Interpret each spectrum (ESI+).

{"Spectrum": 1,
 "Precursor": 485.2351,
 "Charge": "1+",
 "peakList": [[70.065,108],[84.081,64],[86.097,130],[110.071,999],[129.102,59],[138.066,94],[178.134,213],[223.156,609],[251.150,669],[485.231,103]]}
C20H33N6O8+; most likely C20H32N6O8 as [M+H]+. No structure assigned. Elutes at 0.4 min.
Annotated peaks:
  70.065 C4H8N+
  84.081 C5H10N+
  86.097 C5H12N+
  110.071 C5H8N3+
  129.102 C6H13N2O+
  138.066 C6H8N3O+
  178.134 C10H16N3+
  223.156 C11H19N4O+
  251.150 C12H19N4O2+
  485.231 precursor
Structure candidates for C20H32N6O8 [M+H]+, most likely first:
  9% CC(C)CC(NC(=O)C(N)Cc1cnc[nH]1)C(=O)NC(C(=O)NC(CC(=O)O)C(=O)O)C(C)O (in silico)
  4% CCC(C)C(NC(=O)C(N)Cc1cnc[nH]1)C(=O)NC(C(=O)NC(CC(=O)O)C(=O)O)C(C)O (in silico)
  87% none of these

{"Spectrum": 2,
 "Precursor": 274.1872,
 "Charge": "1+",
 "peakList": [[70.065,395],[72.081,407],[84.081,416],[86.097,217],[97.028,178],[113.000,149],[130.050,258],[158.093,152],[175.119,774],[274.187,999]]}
C11H24N5O3+; most likely C11H23N5O3 as [M+H]+. No structure assigned. Class: Carboxylic acids and derivatives. Elutes at 0.3 min.
Annotated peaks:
  70.065 C4H8N+
  72.081 C4H10N+
  84.081 C5H10N+
  86.097 C5H12N+
  97.028 C5H5O2+
  130.050 C5H8NO3+
  158.093 C6H12N3O2+
  175.119 C6H15N4O2+ loss of C5H9NO
  274.187 precursor
Structure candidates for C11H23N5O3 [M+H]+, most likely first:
  6% Arg-Val, CC(C)C(NC(=O)C(N)CCCNC(=N)N)C(=O)O
  4% Valylarginine, CC(C)C(N)C(=O)NC(CCCNC(=N)N)C(=O)O
  90% none of these

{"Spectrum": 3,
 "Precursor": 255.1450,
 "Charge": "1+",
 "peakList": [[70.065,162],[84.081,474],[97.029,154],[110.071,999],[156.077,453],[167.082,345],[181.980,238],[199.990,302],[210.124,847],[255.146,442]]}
C11H19N4O3+; most likely C11H18N4O3 as [M+H]+. No structure assigned. Elutes at 0.3 min.
Annotated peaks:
  70.065 C4H8N+
  84.081 C5H10N+
  97.029 C5H5O2+
  110.071 C5H8N3+
  156.077 C6H10N3O2+ loss of C5H9NO
  167.082 C8H11N2O2+ loss of C3H8N2O
  210.124 C10H16N3O2+ loss of CH3NO
  255.146 precursor

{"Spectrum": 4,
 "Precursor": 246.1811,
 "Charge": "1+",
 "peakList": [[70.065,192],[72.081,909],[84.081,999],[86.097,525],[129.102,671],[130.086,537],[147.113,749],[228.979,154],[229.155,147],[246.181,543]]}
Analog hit: Lysyl-Isoleucine | CCC(C)C(NC(=O)C(N)CCCCN)C(=O)O | [M+H]+ | delta -14.0157 | -CH2. So [M+H]+ of C11H23N3O3. Treat the relationship as a lead only. Elutes at 0.3 min.
Annotated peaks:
  70.065 C4H8N+
  72.081 C4H10N+
  84.081 C5H10N+
  86.097 C5H12N+
  129.102 C6H13N2O+
  130.086 C6H12NO2+
  147.113 C6H15N2O2+ loss of C5H9NO
  229.155 C11H21N2O3+ loss of NH3
  246.181 precursor

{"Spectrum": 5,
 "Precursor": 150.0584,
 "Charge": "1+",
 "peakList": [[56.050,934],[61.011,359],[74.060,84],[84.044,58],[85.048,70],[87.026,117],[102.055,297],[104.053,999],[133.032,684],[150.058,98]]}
[M+H]+ of Methionine (C5H11NO2S); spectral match. CSCCC(N)C(=O)O. Elutes at 0.3 min.
Annotated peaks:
  56.050 C3H6N+ loss of C2H6O2S
  61.011 C2H5S+ loss of C3H7NO2
  74.060 C3H8NO+ loss of C2H4OS
  84.044 C4H6NO+ loss of CH6OS
  87.026 C4H7S+ loss of CH5NO2
  102.055 C4H8NO2+ loss of CH4S
  104.053 C4H10NS+ loss of CH2O2
  133.032 C5H9O2S+ loss of NH3
  150.058 precursor

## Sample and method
Organism or sample type: Mus musculus
MS platform: Q Exactive
This injection: method: reverse phase C18, positive ESI, Q Exactive; extract: methanol-water (1:1); material: caecum
Data set: ABX 3D Mouse Plates 1-16
Repository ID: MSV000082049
